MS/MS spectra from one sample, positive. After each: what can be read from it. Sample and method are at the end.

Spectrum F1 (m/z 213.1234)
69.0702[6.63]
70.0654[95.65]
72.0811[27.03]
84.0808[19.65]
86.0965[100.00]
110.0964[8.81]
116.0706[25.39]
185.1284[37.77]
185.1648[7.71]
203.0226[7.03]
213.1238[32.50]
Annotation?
The ion is C10H17N2O3+. Class: Carboxylic acids and derivatives. Estimated probability 1.00. tR 1.2 min.
Assigned peaks: 69.0702 C5H9+ | 70.0654 C4H8N+ | 72.0811 C4H10N+ | 84.0808 C5H10N+ | 86.0965 C5H12N+ | 110.0964 C7H12N+ | 116.0706 C5H10NO2+ (loss of C5H7NO) | 185.1284 C9H17N2O2+ (loss of CO) | 213.1238 C10H17N2O3+ (precursor)

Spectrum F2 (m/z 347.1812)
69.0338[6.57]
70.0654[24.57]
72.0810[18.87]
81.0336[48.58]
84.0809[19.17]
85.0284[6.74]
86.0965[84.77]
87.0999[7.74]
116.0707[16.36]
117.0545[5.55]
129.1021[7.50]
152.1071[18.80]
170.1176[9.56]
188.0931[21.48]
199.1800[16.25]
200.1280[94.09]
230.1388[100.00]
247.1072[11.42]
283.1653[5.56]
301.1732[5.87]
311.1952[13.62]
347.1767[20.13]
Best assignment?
Formula only (level 4): C15H26N2O7, [M+H]+. tR 1.2 min.
Assigned peaks: 69.0338 C4H5O+ | 70.0654 C4H8N+ | 72.0810 C4H10N+ | 81.0336 C5H5O+ | 84.0809 C5H10N+ | 85.0284 C4H5O2+ | 86.0965 C5H12N+ | 116.0707 C5H10NO2+ | 117.0545 C5H9O3+ | 129.1021 C6H13N2O+ | 152.1071 C9H14NO+ | 170.1176 C9H16NO2+ | 199.1800 C11H23N2O+ | 200.1280 C10H18NO3+ | 230.1388 C11H20NO4+ | 247.1072 C13H15N2O3+ | 283.1653 C14H23N2O4+ (loss of CH2O2 + H2O)

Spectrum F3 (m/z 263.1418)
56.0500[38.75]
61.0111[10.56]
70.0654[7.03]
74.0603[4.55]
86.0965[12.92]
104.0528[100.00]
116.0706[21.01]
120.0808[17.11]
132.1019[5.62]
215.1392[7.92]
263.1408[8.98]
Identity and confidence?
The ion is C11H23N2O3S+. Class: Carboxylic acids and derivatives. Estimated probability 1.00. tR 1.2 min.
Assigned peaks: 56.0500 C3H6N+ | 61.0111 C2H5S+ | 70.0654 C4H8N+ | 74.0603 C3H8NO+ | 86.0965 C5H12N+ | 104.0528 C4H10NS+ | 116.0706 C5H10NO2+ | 120.0808 C8H10N+ | 132.1019 C6H14NO2+ | 215.1392 C10H19N2O3+ (loss of CH4S) | 263.1408 C11H23N2O3S+ (precursor)

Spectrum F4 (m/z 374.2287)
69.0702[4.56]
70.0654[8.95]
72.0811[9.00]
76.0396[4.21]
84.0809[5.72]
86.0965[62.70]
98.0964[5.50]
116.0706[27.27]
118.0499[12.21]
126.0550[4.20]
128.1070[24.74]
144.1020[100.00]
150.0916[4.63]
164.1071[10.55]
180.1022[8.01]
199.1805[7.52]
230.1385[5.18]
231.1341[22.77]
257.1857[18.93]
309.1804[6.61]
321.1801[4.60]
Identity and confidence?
Ion C17H32N3O6+, likely [M+H]+ of C17H31N3O6; structure open. Estimated probability 0.94. tR 1.3 min.
Assigned peaks: 69.0702 C5H9+ | 70.0654 C4H8N+ | 72.0811 C4H10N+ | 76.0396 C2H6NO2+ | 84.0809 C5H10N+ | 86.0965 C5H12N+ | 98.0964 C6H12N+ | 116.0706 C5H10NO2+ | 118.0499 C4H8NO3+ | 126.0550 C6H8NO2+ | 128.1070 C7H14NO+ | 144.1020 C7H14NO2+ | 150.0916 C9H12NO+ | 164.1071 C10H14NO+ | 180.1022 C10H14NO2+ | 199.1805 C11H23N2O+ | 230.1385 C11H20NO4+ | 231.1341 C10H19N2O4+ | 257.1857 C13H25N2O3+ | 309.1804 C16H25N2O4+ (loss of CH7NO2) | 321.1801 C17H25N2O4+ (loss of 2 H2O + NH3)

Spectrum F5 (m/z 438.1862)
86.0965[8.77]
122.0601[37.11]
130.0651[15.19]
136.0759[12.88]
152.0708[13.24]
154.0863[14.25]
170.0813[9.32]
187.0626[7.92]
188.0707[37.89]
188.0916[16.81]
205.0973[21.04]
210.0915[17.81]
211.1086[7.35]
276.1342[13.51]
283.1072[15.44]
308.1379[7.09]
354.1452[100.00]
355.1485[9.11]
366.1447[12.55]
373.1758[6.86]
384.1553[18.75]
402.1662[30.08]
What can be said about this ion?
Ion C20H28N3O8+, likely [M+H]+ of C20H27N3O8; structure open. Class: Carboxylic acids and derivatives. Estimated probability 0.94. tR 1.3 min.
Assigned peaks: 86.0965 C5H12N+ | 122.0601 C7H8NO+ | 130.0651 C9H8N+ | 136.0759 C8H10NO+ | 152.0708 C8H10NO2+ | 154.0863 C8H12NO2+ | 170.0813 C8H12NO3+ | 188.0707 C11H10NO2+ | 188.0916 C8H14NO4+ | 205.0973 C11H13N2O2+ | 210.0915 C14H12NO+ | 211.1086 C10H15N2O3+ | 276.1342 C14H18N3O3+ | 308.1379 C18H18N3O2+ | 354.1452 C19H20N3O4+ (loss of CH8O4) | 366.1447 C20H20N3O4+ (loss of H8O4) | 384.1553 C20H22N3O5+ (loss of 3 H2O) | 402.1662 C20H24N3O6+ (loss of 2 H2O)

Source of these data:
Organism: Homo sapiens
Instrument: Q Exactive
Study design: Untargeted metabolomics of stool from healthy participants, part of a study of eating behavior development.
This injection: material: stool; method: C18 RP-UHPLC, Q Exactive, positive mode; clinical group: healthy; extract: ethanol-water (9:1)
Project: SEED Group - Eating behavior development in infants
Keywords: Metabolomics
